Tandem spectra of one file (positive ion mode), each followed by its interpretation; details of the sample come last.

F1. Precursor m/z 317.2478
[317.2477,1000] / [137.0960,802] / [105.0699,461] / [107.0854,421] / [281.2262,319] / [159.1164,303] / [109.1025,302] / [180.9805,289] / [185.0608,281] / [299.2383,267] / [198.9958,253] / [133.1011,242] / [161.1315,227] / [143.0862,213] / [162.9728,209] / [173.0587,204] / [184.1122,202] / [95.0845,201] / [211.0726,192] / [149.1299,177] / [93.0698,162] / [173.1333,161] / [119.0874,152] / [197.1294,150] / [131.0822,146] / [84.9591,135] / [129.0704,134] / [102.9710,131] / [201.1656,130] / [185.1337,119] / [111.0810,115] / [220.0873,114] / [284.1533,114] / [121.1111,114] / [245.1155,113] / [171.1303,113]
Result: Composition C21H33O2+; not identified further. Elutes at 171 s.

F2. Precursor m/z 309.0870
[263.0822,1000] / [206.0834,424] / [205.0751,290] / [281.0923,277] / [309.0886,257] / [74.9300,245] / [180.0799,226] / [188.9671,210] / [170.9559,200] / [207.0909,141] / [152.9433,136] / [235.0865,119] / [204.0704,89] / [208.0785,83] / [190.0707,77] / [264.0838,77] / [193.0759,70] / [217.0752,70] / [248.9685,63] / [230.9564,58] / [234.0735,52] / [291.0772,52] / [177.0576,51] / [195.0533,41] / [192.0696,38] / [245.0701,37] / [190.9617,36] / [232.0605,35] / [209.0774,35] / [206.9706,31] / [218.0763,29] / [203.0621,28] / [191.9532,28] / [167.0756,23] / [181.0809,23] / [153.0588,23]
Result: C17H13N2O4+; most likely C17H12N2O4 as [M+H]+. No structure assigned. Elutes at 165 s.
Structure candidates for C17H12N2O4 [M+H]+, most likely first: 0.52 Flazin, O=C(O)c1cc2c([nH]c3ccccc32)c(-c2ccc(CO)o2)n1; 0.03 O=C1c2ncccc2-c2[nH]c(=O)c3cc(CO)c(CO)cc3c21; 0.45 not listed

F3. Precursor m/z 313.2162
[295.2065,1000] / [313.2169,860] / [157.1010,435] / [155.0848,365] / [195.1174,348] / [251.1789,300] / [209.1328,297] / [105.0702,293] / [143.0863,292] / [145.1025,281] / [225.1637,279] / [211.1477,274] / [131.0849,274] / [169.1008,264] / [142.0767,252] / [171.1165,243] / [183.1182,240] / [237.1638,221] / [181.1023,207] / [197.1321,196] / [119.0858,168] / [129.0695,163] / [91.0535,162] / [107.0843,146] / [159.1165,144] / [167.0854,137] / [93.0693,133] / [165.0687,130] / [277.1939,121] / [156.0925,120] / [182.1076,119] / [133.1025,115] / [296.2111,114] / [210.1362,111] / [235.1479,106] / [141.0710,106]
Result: Composition C21H29O2+; not identified further. Elutes at 275 s.
Structure candidates, most likely first: 0.23 CC(=O)C1(O)CCC2C3C(O)CC4=CC(O)CCC4(C)C3CCC21C as [M+H-2H2O]+; 0.09 CC(=O)C1(O)CCC2C3=CC=C4CC(O)CCC4(C)C3CCC21C as [M+H-H2O]+; 0.06 CC(=O)C1(O)CCC2C3CC(O)C45CC4CCC5(C)C3C(O)CC21C as [M+H-2H2O]+; 0.62 not listed

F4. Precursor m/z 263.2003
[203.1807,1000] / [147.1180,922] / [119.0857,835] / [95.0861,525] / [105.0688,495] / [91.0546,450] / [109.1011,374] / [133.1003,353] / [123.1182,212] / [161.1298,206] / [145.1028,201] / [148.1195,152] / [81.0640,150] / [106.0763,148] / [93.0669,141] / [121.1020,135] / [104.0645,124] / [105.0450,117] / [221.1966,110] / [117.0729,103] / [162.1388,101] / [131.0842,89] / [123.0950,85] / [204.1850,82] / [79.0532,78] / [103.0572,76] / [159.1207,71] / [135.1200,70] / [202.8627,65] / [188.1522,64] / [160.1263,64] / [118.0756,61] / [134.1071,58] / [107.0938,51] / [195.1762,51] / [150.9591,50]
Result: Composition C17H27O2+; not identified further. Elutes at 219 s.

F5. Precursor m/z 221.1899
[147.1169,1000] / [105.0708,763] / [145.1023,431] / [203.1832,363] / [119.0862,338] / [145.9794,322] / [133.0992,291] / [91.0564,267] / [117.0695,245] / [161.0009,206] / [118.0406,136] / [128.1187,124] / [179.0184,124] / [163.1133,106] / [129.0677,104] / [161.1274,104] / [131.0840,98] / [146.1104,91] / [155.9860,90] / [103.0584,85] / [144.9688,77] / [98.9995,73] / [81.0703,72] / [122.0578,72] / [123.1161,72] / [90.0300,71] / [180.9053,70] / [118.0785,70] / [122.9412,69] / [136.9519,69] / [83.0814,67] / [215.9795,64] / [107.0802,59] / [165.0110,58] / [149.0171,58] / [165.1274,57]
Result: Composition C15H25O+; not identified further. Elutes at 220 s.
Structure candidates for C15H26O2 [M+H-H2O]+, most likely first: 0.22 jaeschkeanadiol, CC1=CCC2(C)CCC(O)(C(C)C)C2C(O)C1; 0.78 not listed

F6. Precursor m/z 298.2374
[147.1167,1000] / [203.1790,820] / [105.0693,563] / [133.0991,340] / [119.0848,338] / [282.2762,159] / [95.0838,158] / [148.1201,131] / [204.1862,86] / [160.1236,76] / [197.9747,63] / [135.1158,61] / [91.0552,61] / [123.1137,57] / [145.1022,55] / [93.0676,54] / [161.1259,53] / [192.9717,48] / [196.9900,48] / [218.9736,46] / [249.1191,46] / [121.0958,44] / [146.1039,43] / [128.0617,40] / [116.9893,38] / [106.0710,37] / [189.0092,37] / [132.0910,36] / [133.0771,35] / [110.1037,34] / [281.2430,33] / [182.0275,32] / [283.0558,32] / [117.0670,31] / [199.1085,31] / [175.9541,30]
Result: C17H28O3, seen as [M+NH4]+; assigned to C=C1C(OC(C)=O)CCC2(C)CCC(C(C)(C)O)CC12. Elutes at 220 s.
Structure candidates for C17H28O3 [M+NH4]+, most likely first: 1.00 C=C1C(OC(C)=O)CCC2(C)CCC(C(C)(C)O)CC12; 0.00 not listed

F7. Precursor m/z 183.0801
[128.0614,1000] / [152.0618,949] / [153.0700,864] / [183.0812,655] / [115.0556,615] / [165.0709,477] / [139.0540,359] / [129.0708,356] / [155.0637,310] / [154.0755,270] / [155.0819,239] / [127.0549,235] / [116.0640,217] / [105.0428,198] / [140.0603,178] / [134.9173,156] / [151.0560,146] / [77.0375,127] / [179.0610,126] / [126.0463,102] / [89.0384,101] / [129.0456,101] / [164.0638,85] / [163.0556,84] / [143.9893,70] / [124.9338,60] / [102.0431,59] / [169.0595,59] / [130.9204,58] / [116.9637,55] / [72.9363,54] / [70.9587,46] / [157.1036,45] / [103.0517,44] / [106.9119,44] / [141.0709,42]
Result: Composition C13H11O+; not identified further. Elutes at 228 s.

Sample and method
Instrument: Maxis II HD Bruker q-TOF
Study design: A library of pure natural product standards isolated from various species was analyzed by untargeted LC-MS/MS in positive ion mode to build spectral libraries. of 96-well plates were pooled by column, and blank runs are included.
Sample metadata: run type: standard
Study: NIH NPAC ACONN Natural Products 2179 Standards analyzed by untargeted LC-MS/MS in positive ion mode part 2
